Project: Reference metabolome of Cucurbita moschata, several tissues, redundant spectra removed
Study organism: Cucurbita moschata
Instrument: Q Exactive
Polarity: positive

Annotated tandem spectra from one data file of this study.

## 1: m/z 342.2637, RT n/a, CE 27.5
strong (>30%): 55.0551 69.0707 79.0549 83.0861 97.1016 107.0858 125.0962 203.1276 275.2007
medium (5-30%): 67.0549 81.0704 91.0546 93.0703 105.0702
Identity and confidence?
C19H36NO4+; most likely C19H32O4 as [M+NH4]+. No structure assigned.
Annotated peaks: m/z 55.0551 C4H7+; m/z 67.0549 C5H7+; m/z 69.0707 C5H9+; m/z 79.0549 C6H7+; m/z 81.0704 C6H9+; m/z 83.0861 C6H11+; m/z 91.0546 C7H7+; m/z 93.0703 C7H9+; m/z 97.1016 C7H13+; m/z 105.0702 C8H9+; m/z 107.0858 C8H11+; m/z 125.0962 C8H13O+; m/z 203.1276 C10H19O4+; m/z 275.2007 C18H27O2+ (CH9NO2 lost)

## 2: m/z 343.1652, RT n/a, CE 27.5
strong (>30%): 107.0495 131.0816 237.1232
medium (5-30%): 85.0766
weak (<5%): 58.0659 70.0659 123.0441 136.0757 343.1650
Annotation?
C19H23N2O4+; most likely C19H22N2O4 as [M+H]+. No structure assigned. Likely class: Carboxylic acids and derivatives.
Annotated peaks: m/z 85.0766 C4H9N2+; m/z 107.0495 C7H7O+; m/z 131.0816 C5H11N2O2+; m/z 237.1232 C12H17N2O3+; m/z 343.1650 precursor

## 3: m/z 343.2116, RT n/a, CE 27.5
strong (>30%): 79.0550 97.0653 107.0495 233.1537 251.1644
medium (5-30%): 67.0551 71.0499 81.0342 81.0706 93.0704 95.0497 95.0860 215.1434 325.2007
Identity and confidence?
The ion is C18H31O6+.
Annotated peaks: m/z 67.0551 C5H7+; m/z 71.0499 C4H7O+; m/z 79.0550 C6H7+; m/z 81.0342 C5H5O+; m/z 81.0706 C6H9+; m/z 93.0704 C7H9+; m/z 95.0497 C6H7O+; m/z 95.0860 C7H11+; m/z 97.0653 C6H9O+; m/z 107.0495 C7H7O+; m/z 215.1434 C15H19O+; m/z 233.1537 C15H21O2+; m/z 251.1644 C15H23O3+ (C3H8O3 lost)

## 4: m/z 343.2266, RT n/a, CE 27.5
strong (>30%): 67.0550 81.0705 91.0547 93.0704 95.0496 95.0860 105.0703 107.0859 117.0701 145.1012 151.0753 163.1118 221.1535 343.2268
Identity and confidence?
Level 3: related to the [M+H]+ ion of Tibolone, C#CC1(O)CCC2C3C(C)CC4=C(CCC(=O)C4)C3CCC21C, with +CH2O (+30.0106 Da). 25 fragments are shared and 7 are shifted. Ion C22H31O3+, neutral C22H30O3. The scaffold is a hypothesis.
Annotated peaks: m/z 67.0550 C5H7+; m/z 81.0705 C6H9+; m/z 91.0547 C7H7+; m/z 93.0704 C7H9+; m/z 95.0496 C6H7O+; m/z 95.0860 C7H11+; m/z 105.0703 C8H9+; m/z 107.0859 C8H11+; m/z 117.0701 C9H9+; m/z 145.1012 C11H13+; m/z 151.0753 C9H11O2+; m/z 163.1118 C11H15O+; m/z 343.2268 precursor

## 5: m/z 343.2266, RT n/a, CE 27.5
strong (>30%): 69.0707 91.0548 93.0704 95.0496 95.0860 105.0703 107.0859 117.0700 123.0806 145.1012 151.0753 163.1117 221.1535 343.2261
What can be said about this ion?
The ion is C22H31O3+.
Annotated peaks: m/z 69.0707 C5H9+; m/z 91.0548 C7H7+; m/z 93.0704 C7H9+; m/z 95.0496 C6H7O+; m/z 95.0860 C7H11+; m/z 105.0703 C8H9+; m/z 107.0859 C8H11+; m/z 117.0700 C9H9+; m/z 123.0806 C8H11O+; m/z 145.1012 C11H13+; m/z 151.0753 C9H11O2+; m/z 163.1117 C11H15O+; m/z 221.1535 C14H21O2+; m/z 343.2261 precursor
